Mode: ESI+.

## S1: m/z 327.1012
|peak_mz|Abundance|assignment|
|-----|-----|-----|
|115.075|489|C6H11O2+|
|140.016|159|C6H6NOS+|
|144.065|128|C6H10NO3+|
|166.032|111|C8H8NOS+|
|182.026|506|C8H8NO2S+|
|208.042|1000|C10H10NO2S+|
|243.144|235||
|268.063|130|C12H14NO4S+|
|285.089|426|C12H17N2O4S+|
|327.097|308|C14H19N2O5S+ precursor|
-> Ion C14H19N2O5S+, likely [M+H]+ of C14H18N2O5S; structure open. Likely class: Carboxylic acids and derivatives. Retention 201 s.
Candidates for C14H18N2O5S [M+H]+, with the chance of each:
  COC(=O)C(CSc1cc(NC(C)=O)ccc1O)NC(C)=O (in silico) (0.20)
  not listed (0.80)

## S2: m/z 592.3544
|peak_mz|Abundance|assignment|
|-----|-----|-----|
|73.028|154|C3H5O2+|
|87.044|262|C4H7O2+|
|89.059|501|C4H9O2+|
|99.043|265|C5H7O2+|
|101.059|232|C5H9O2+|
|103.075|176|C5H11O2+|
|117.054|1000|C5H9O3+|
|133.085|310|C6H13O3+|
|143.070|745|C7H11O3+|
|496.312|203||
-> Ion C25H54NO14+, likely [M+NH4]+ of C25H50O14; structure open. Likely class: Carboxylic acids and derivatives. Retention 322 s.
Candidates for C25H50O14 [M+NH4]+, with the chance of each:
  COC(=O)COCCOCCOCCOCCOCCOCCOCCOCCOCCOCCOCCO (0.47)
  O=C(O)CCOCCOCCOCCOCCOCCOCCOCCOCCOCCOCCOCCO (0.22)
  not listed (0.31)

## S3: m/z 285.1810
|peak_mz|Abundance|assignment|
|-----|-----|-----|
|84.044|33||
|97.101|52|C7H13+|
|125.095|199|C8H13O+|
|142.122|117|C8H16NO+|
|143.081|267|C6H11N2O2+|
|144.065|1000|C6H10NO3+|
|161.091|231|C6H13N2O3+|
|243.112|94||
|257.128|84||
|268.153|97|C14H22NO4+|
-> Ion C14H25N2O4+, likely [M+H]+ of C14H24N2O4; structure open. Likely class: Carboxylic acids and derivatives. Retention 322 s.
Candidates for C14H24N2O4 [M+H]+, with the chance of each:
  CCCCCC=CC(=O)NC(CCC(N)=O)C(=O)OC (in silico) (0.15)
  CCCCCC=CC(=O)NC(CCCC(N)=O)C(=O)O (in silico) (0.04)
  not listed (0.81)

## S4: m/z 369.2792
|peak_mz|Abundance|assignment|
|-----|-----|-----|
|115.075|12|C6H11O2+|
|159.116|13|C12H15+|
|213.163|21|C16H21+|
|238.179|15||
|291.145|12||
|296.152|18||
|337.251|32|C24H33O+|
|351.264|24||
|359.997|15||
|369.277|1000|C25H37O2+ precursor|
-> Ion C25H37O2+, likely [M+H-2H2O]+ of C25H40O4; structure open. Likely class: Steroids and steroid derivatives. Retention 459 s.

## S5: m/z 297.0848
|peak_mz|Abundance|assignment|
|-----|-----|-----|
|277.078|18|C14H11F2N2O2+|
|279.073|273|C14H10F3N2O+|
|297.084|1000|C14H12F3N2O2+ precursor|
-> C14H11F3N2O2, seen as [M+H]+; assigned to Flunixin, Cc1c(Nc2ncccc2C(=O)O)cccc1C(F)(F)F. Likely class: Benzene and substituted derivatives. Retention 434 s.
Candidates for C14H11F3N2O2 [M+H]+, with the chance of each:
  Flunixin, Cc1c(Nc2ncccc2C(=O)O)cccc1C(F)(F)F (0.96)
  not listed (0.04)

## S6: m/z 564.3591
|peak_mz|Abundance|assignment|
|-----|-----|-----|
|73.028|146|C3H5O2+|
|87.044|237|C4H7O2+|
|89.059|573|C4H9O2+|
|99.044|357|C5H7O2+|
|101.059|143|C5H9O2+|
|103.075|153|C5H11O2+|
|113.059|137|C6H9O2+|
|125.059|169|C7H9O2+|
|133.085|463|C6H13O3+|
|143.070|1000|C7H11O3+|
-> Ion C24H54NO13+, likely [M+NH4]+ of C24H50O13; structure open. Likely class: Organooxygen compounds. Retention 322 s.
Candidates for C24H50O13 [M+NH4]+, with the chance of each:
  dodecaethylene glycol, OCCOCCOCCOCCOCCOCCOCCOCCOCCOCCOCCOCCO (0.20)
  not listed (0.80)

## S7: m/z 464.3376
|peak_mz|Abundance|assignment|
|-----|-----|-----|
|115.076|104|C6H11O2+|
|158.117|270|C8H16NO2+|
|214.245|83||
|228.232|143|C14H30NO+|
|242.247|1000|C15H32NO+|
|286.275|108||
|306.228|103||
|388.341|82||
|446.277|117||
|446.325|112|C27H44NO4+|
-> Composition C27H46NO5+; not identified further. Retention 519 s.
Candidates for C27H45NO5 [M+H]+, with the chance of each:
  CC1CCC2N(C1)CC1C(C(O)CC3(O)C1CC1C3CC(O)C3CC(O)CCC31C)C2(C)O (0.17)
  not listed (0.83)

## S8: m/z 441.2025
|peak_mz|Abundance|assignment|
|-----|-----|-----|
|72.080|49|C4H10N+|
|145.028|65|C9H5O2+|
|160.133|46|C8H18NO2+|
|177.054|1000|C10H9O3+|
|248.128|50|C14H18NO3+|
|265.154|327|C14H21N2O3+|
|300.121|34||
|308.149|44|C16H22NO5+|
|424.174|60|C24H26NO6+|
|441.201|328|C24H29N2O6+ precursor|
-> Ion C24H29N2O6+, likely [M+H]+ of C24H28N2O6; structure open. Likely class: Cinnamic acids and derivatives. Retention 304 s.
Candidates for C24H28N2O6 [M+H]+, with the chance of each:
  Diferuloyl putrescine, COc1cc(C=CC(=O)NCCCCNC(=O)C=Cc2ccc(O)c(OC)c2)ccc1O (0.30)
  COc1cc(C=CC(=O)N(CCCCN)C(=O)C=Cc2ccc(O)c(OC)c2)ccc1O (0.10)
  COc1cc(C=CC(=O)NCCCCCNC(=O)C=Cc2ccc(O)c(O)c2)ccc1O (in silico) (0.03)
  not listed (0.57)

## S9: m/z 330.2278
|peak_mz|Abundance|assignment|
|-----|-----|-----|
|85.028|29|C4H5O2+|
|109.101|155|C8H13+|
|115.075|113|C6H11O2+|
|127.111|183|C8H15O+|
|140.070|53|C7H10NO2+|
|145.049|24|C6H9O4+|
|266.174|116|C15H24NO3+|
|271.153|54|C14H23O5+|
|298.205|27||
|330.228|1000|C17H32NO5+ precursor|
-> Composition C17H32NO5+; not identified further. Retention 353 s.

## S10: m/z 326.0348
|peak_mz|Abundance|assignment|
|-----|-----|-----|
|230.036|184|C13H9ClNO+|
|231.044|1000|C13H10ClNO+•|
|266.013|699|C13H10Cl2NO+|
|294.008|77|C14H10Cl2NO2+|
-> Ion C15H14Cl2NO3+, likely [M+H]+ of C15H13Cl2NO3; structure open. Likely class: Benzene and substituted derivatives. Retention 512 s.
Candidates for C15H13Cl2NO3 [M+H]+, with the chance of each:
  COC(=O)Cc1ccccc1Nc1c(Cl)cc(O)cc1Cl (in silico) (0.08)
  methyl 2-[2-(2,6-dichloroanilino)-5-hydroxyphenyl]acetate, COC(=O)Cc1cc(O)ccc1Nc1c(Cl)cccc1Cl (in silico) (0.04)
  COC(=O)Cc1ccccc1Nc1c(Cl)ccc(O)c1Cl (in silico) (0.04)
  not listed (0.84)

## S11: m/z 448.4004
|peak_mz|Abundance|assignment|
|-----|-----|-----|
|130.122|60|C7H16NO+|
|156.138|9||
|188.164|65|C10H22NO2+|
|246.207|10||
|290.232|8||
|314.305|302|C19H40NO2+|
|358.294|11||
|372.347|139|C22H46NO3+|
|430.390|17||
|448.398|1000|C25H54NO5+ precursor|
-> Level 4: C25H53NO5 | [M+H]+. Retention 524 s.

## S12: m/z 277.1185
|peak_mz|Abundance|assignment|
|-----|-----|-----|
|88.075|66|C4H10NO+|
|130.086|82|C6H12NO2+|
|157.075|1000|C10H9N2+|
|175.086|213|C10H11N2O+|
|216.130|58||
|217.097|538|C12H13N2O2+|
|235.107|297|C12H15N2O3+|
|245.091|78|C13H13N2O3+|
|259.107|144|C14H15N2O3+|
|277.120|177|C14H17N2O4+ precursor|
-> Ion C14H17N2O4+, likely [M+H]+ of C14H16N2O4; structure open. Retention 232 s.
Candidates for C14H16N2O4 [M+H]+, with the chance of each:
  COC(=O)C1CC2(O)c3ccccc3NC2N1C(C)=O (0.14)
  COC(=O)C(Cc1c(O)[nH]c2ccccc12)NC(C)=O (0.05)
  methyl 2-acetamido-3-(1-hydroxyindol-3-yl)propanoate, COC(=O)C(Cc1cn(O)c2ccccc12)NC(C)=O (0.04)
  not listed (0.77)

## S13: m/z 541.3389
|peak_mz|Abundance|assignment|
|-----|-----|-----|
|150.091|39||
|328.201|104|C19H26N3O2+|
|342.217|805|C20H28N3O2+|
|370.211|214|C21H28N3O3+|
|384.227|594|C22H30N3O3+|
|402.237|383|C22H32N3O4+|
|416.253|1000|C23H34N3O4+|
|454.269|104|C26H36N3O4+|
|467.300|113|C27H39N4O3+|
|541.342|253|C30H45N4O5+ precursor|
-> Ion C30H45N4O5+, likely [M+H]+ of C30H44N4O5; structure open. Retention 492 s.

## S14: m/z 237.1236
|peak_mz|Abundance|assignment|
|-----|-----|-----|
|101.059|107|C5H9O2+|
|115.074|63|C6H11O2+|
|117.054|63|C5H9O3+|
|148.111|132|C10H14N+|
|149.059|109|C9H9O2+|
|163.075|49|C10H11O2+|
|175.122|203|C11H15N2+|
|209.130|63||
|219.116|80||
|237.125|1000|C12H17N2O3+ precursor|
-> Ion formula probably C12H17N2O3+. Retention 192 s.
Candidates, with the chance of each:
  Cyclobarbital, CCC1(C2=CCCCC2)C(=O)NC(=O)NC1=O as [M+H]+ (0.34)
  pyrraline, NC(CCCCn1c(C=O)ccc1CO)C(=O)O as [M+H-H2O]+ (0.08)
  not listed (0.58)

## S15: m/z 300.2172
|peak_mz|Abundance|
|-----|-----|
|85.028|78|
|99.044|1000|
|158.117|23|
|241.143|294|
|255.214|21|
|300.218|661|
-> Not annotated. Retention 389 s.

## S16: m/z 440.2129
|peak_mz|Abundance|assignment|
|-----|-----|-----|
|117.054|386|C5H9O3+|
|128.070|202|C6H10NO2+|
|218.102|452|C9H16NO5+|
|234.133|467|C10H20NO5+|
|262.128|1000|C11H20NO6+|
|278.159|198|C12H24NO6+|
|306.154|470|C13H24NO7+|
|394.206|872|C17H32NO9+|
|395.210|263||
|440.210|295|C18H34NO11+ precursor|
-> Composition C18H34NO11+; not identified further. Likely class: Carboxylic acids and derivatives. Retention 191 s.

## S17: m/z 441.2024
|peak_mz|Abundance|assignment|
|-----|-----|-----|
|145.028|54|C9H5O2+|
|177.054|1000|C10H9O3+|
|248.127|59|C14H18NO3+|
|265.055|66||
|265.154|348|C14H21N2O3+|
|300.120|50||
|317.147|71||
|424.172|51||
|431.996|75||
|441.202|807|C24H29N2O6+ precursor|
-> Ion C24H29N2O6+, likely [M+H]+ of C24H28N2O6; structure open. Likely class: Cinnamic acids and derivatives. Retention 326 s.
Candidates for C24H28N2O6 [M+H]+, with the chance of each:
  Diferuloyl putrescine, COc1cc(C=CC(=O)NCCCCNC(=O)C=Cc2ccc(O)c(OC)c2)ccc1O (0.30)
  COc1cc(C=CC(=O)N(CCCCN)C(=O)C=Cc2ccc(O)c(OC)c2)ccc1O (0.10)
  COc1cc(C=CC(=O)NCCCCCNC(=O)C=Cc2ccc(O)c(O)c2)ccc1O (in silico) (0.03)
  not listed (0.57)

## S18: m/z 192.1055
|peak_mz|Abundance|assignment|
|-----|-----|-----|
|61.010|27||
|69.070|104|C5H9+|
|91.054|31||
|97.064|58|C6H9O+|
|115.075|325|C6H11O2+|
|160.050|38||
|164.070|26||
|164.106|33||
|174.091|24||
|175.078|1000|C8H15O2S+|
-> Composition C8H18NO2S+; not identified further. Retention 175 s.

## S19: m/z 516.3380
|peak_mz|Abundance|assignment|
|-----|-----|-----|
|89.059|73|C4H9O2+|
|129.090|1000|C7H13O2+|
|133.085|99|C6H13O3+|
|173.117|21||
-> Ion C23H50NO11+, likely [M+NH4]+ of C23H46O11; structure open. Retention 368 s.

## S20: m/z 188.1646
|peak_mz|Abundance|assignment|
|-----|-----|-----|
|57.069|128|C4H9+|
|62.060|1000|C2H8NO+|
|109.101|117|C8H13+|
|127.111|464|C8H15O+|
|146.059|347||
|168.056|96||
|170.153|197|C10H20NO+|
|171.137|766|C10H19O2+|
|174.054|405||
|188.164|731|C10H22NO2+ precursor|
-> Composition C10H22NO2+; not identified further. Likely class: Organonitrogen compounds. Retention 343 s.

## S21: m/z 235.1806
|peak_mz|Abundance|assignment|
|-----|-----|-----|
|86.096|1000|C5H12N+|
|87.099|35||
|235.180|715|C14H23N2O+ precursor|
-> Ion C14H23N2O+, likely [M+H]+ of C14H22N2O; structure open. Retention 213 s.

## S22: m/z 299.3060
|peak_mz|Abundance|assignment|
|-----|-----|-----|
|268.263|1000|C17H34NO+|
|282.278|160|C18H36NO+|
|299.305|415|C18H39N2O+ precursor|
-> Ion C18H39N2O+, likely [M+H]+ of C18H38N2O; structure open. Retention 525 s.

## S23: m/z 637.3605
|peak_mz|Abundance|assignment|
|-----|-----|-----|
|186.221|61|C12H28N+|
|194.117|1000|C11H16NO2+|
|289.154|40|C16H21N2O3+|
|291.171|105|C19H21N3+•|
|317.185|427|C18H25N2O3+|
|319.165|81|C17H23N2O4+|
|331.163|132|C18H23N2O4+|
|375.191|86|C20H27N2O5+|
|480.245|72||
|512.274|302|C28H38N3O6+|
-> Ion C35H49N4O7+, likely [M+H]+ of C35H48N4O7; structure open. Likely class: Tetrapyrroles and derivatives. Retention 471 s.

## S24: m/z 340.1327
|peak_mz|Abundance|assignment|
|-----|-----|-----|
|102.127|41|C6H16N+|
|160.042|57|C6H10NO2S+|
|189.069|1000|C7H13N2O2S+|
|191.081|78|C10H11N2O2+|
|229.063|109|C9H13N2O3S+|
|277.100|82|C14H17N2O2S+|
|295.110|95|C14H19N2O3S+|
|305.093|89|C15H17N2O3S+|
|322.133|55||
|323.105|736|C15H19N2O4S+|
-> Composition C15H22N3O4S+; not identified further. Likely class: Carboxylic acids and derivatives. Retention 123 s.

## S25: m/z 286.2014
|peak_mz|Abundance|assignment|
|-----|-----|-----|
|60.080|46||
|85.028|682|C4H5O2+|
|86.031|27||
|97.101|53|C7H13+|
|125.096|40|C8H13O+|
|144.065|24||
|144.101|32|C7H14NO2+|
|227.127|366|C12H19O4+|
|228.131|45||
|286.202|1000|C15H28NO4+ precursor|
-> C15H27NO4, seen as [M+H]+: CAR 8:1. The chain is known only by its carbons and double bonds. Belongs to acylcarnitine. Retention 323 s.

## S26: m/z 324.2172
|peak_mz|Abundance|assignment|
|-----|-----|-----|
|99.044|1000|C5H7O2+|
|265.143|84|C15H21O4+|
-> Composition C18H30NO4+; not identified further. Retention 436 s.

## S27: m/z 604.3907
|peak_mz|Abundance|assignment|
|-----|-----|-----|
|89.059|115|C4H9O2+|
|129.090|1000|C7H13O2+|
|133.085|100|C6H13O3+|
|173.115|31||
|177.111|26||
-> Ion C27H58NO13+, likely [M+NH4]+ of C27H54O13; structure open. Retention 380 s.
Candidates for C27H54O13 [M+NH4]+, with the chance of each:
  CCC(C)C(=O)OCCOCCOCCOCCOCCOCCOCCOCCOCCOCCOCCO (0.23)
  CC(C)CC(=O)OCCOCCOCCOCCOCCOCCOCCOCCOCCOCCOCCO (in silico) (0.06)
  CCCCC(=O)OCCOCCOCCOCCOCCOCCOCCOCCOCCOCCOCCO (in silico) (0.05)
  not listed (0.66)

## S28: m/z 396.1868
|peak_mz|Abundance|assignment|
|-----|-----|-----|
|117.054|124|C5H9O3+|
|128.070|108|C6H10NO2+|
|190.107|67|C8H16NO4+|
|218.102|104|C9H16NO5+|
|218.138|32||
|234.133|467|C10H20NO5+|
|262.128|1000|C11H20NO6+|
|306.155|40||
|350.180|550|C15H28NO8+|
|396.183|266|C16H30NO10+ precursor|
-> Composition C16H30NO10+; not identified further. Likely class: Carboxylic acids and derivatives. Retention 169 s.

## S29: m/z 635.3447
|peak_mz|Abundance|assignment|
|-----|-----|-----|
|180.101|124|C10H14NO2+|
|192.065|48|C10H10NO3+|
|289.154|1000|C16H21N2O3+|
|299.138|97|C17H19N2O3+|
|303.169|47|C17H23N2O3+|
|331.164|137|C18H23N2O4+|
|364.201|54|C22H26N3O2+|
|385.174|51|C21H25N2O5+|
|478.232|45|C27H32N3O5+|
|510.257|86|C28H36N3O6+|
-> Ion C35H47N4O7+, likely [M+H]+ of C35H46N4O7; structure open. Likely class: Tetrapyrroles and derivatives. Retention 487 s.

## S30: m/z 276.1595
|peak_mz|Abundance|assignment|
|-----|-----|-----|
|86.096|27|C5H12N+|
|112.075|10|C6H10NO+|
|123.044|22|C7H7O2+|
|128.106|6|C7H14NO+|
|149.060|11|C9H9O2+|
|153.114|6||
|154.122|16|C9H16NO+|
|176.143|13|C12H18N+|
|191.069|7|C11H11O3+|
|276.158|1000|C16H22NO3+ precursor|
-> Ion C16H22NO3+, likely [M+H]+ of C16H21NO3; structure open. Retention 351 s.
Candidates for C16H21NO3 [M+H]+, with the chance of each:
  O=C(C=CCCc1ccc(O)c(O)c1)N1CCCCC1 (in silico) (0.15)
  not listed (0.85)

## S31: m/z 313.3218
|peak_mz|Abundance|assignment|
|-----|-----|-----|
|268.263|1000|C17H34NO+|
|269.266|239||
|313.321|975|C19H41N2O+ precursor|
-> Ion C19H41N2O+, likely [M+H]+ of C19H40N2O; structure open. Retention 526 s.
Candidates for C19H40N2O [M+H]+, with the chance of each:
  N-[3-(dimethylamino)propyl]tetradecanamide, CCCCCCCCCCCCCC(=O)NCCCN(C)C (0.44)
  N-[2-(dimethylamino)ethyl]pentadecanamide, CCCCCCCCCCCCCCC(=O)NCCN(C)C (0.10)
  N-[3-(dimethylamino)propyl]-2-hexyloctanamide, CCCCCCC(CCCCCC)C(=O)NCCCN(C)C (0.05)
  N-[2-(dimethylamino)ethyl]-N-methyltetradecanamide, CCCCCCCCCCCCCC(=O)N(C)CCN(C)C (0.04)
  not listed (0.37)

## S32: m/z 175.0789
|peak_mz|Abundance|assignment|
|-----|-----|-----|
|61.010|179|C2H5S+|
|69.069|1000|C5H9+|
|73.064|190|C4H9O+|
|87.026|87|C4H7S+|
|97.064|287|C6H9O+|
|101.041|28||
|115.075|764|C6H11O2+|
|147.079|27||
|175.076|347|C8H15O2S+ precursor|
-> Composition C8H15O2S+; not identified further. Retention 175 s.

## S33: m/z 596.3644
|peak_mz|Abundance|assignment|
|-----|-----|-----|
|87.044|67|C4H7O2+|
|89.059|577|C4H9O2+|
|121.064|1000|C8H9O+|
|133.085|507|C6H13O3+|
|147.080|120|C10H11O+|
|165.090|562|C10H13O2+|
|177.112|113|C8H17O4+|
|209.117|138|C12H17O3+|
|470.263|123||
|471.266|397||
-> Composition C28H54NO12+; not identified further. Likely class: Phenol ethers. Retention 383 s.

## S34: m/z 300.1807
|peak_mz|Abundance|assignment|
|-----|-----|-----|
|112.075|227|C6H10NO+|
|116.070|230|C5H10NO2+|
|144.065|541|C6H10NO3+|
|158.081|217|C7H12NO3+|
|176.091|1000|C7H14NO4+|
|187.075|124|C12H11O2+|
|215.070|376||
|240.158|170|C13H22NO3+|
|268.054|260||
|268.201|181||
-> Composition C15H26NO5+; not identified further. Retention 440 s.

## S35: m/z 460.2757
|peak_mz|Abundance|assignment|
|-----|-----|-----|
|59.049|49|C3H7O+|
|87.043|63|C4H7O2+|
|101.059|45|C5H9O2+|
|103.075|40|C5H11O2+|
|117.054|1000|C5H9O3+|
|143.070|76|C7H11O3+|
|161.080|120|C7H13O4+|
|303.133|33||
|428.215|47||
|442.229|46||
-> Ion C19H42NO11+, likely [M+NH4]+ of C19H38O11; structure open. Retention 296 s.
Candidates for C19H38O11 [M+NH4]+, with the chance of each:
  COC(=O)COCCOCCOCCOCCOCCOCCOCCOCCO (0.16)
  O=C(O)CCOCCOCCOCCOCCOCCOCCOCCOCCO (0.06)
  not listed (0.78)

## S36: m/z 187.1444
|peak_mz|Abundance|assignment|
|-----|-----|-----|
|86.096|234|C5H12N+|
|128.107|508|C7H14NO+ (*CCCCCNC(C)=O)|
|145.133|1000|C7H17N2O+|
|159.080|22||
|169.133|44|C9H17N2O+|
|170.154|21||
|187.144|625|C9H19N2O2+ precursor|
-> C9H18N2O2, seen as [M+H]+; assigned to N-(5-acetamidopentyl)acetamide, CC(=O)NCCCCCNC(C)=O. Likely class: Carboxylic acids and derivatives. Retention 121 s.
Candidates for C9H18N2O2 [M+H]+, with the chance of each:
  N-(5-acetamidopentyl)acetamide, CC(=O)NCCCCCNC(C)=O (1.00)
  not listed (0.00)

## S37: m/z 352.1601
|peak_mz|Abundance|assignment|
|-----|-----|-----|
|117.054|137|C5H9O3+|
|128.070|63|C6H10NO2+|
|190.107|348|C8H16NO4+|
|218.102|1000|C9H16NO5+|
|218.138|51|C10H20NO4+|
|234.133|101|C10H20NO5+|
|262.128|324|C11H20NO6+|
|278.158|47|C12H24NO6+|
|306.154|671|C13H24NO7+|
|352.157|480|C14H26NO9+ precursor|
-> Composition C14H26NO9+; not identified further. Likely class: Carboxylic acids and derivatives. Retention 146 s.

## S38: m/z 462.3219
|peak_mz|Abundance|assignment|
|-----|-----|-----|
|90.054|96||
|136.061|186||
|145.101|159|C11H13+|
|149.132|86|C11H17+|
|152.056|267||
|309.257|1000|C23H33+|
|319.241|86|C24H31+|
|337.251|293||
|355.262|511||
|373.271|111||
-> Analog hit: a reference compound | CC(CCC(=O)OCC=CCO)C1CCC2C3CCC4CC(O)CCC4(C)C3CC(=O)C12C | [M+H]+ | delta +0.9952 | +N -CH. (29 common, 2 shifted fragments) So [M+H]+ of C27H43NO5. Treat the relationship as a lead only. Retention 493 s.

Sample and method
Source given for the study: environmental samples
Mass spectrometer: LTQ Orbitrap Elite
Material: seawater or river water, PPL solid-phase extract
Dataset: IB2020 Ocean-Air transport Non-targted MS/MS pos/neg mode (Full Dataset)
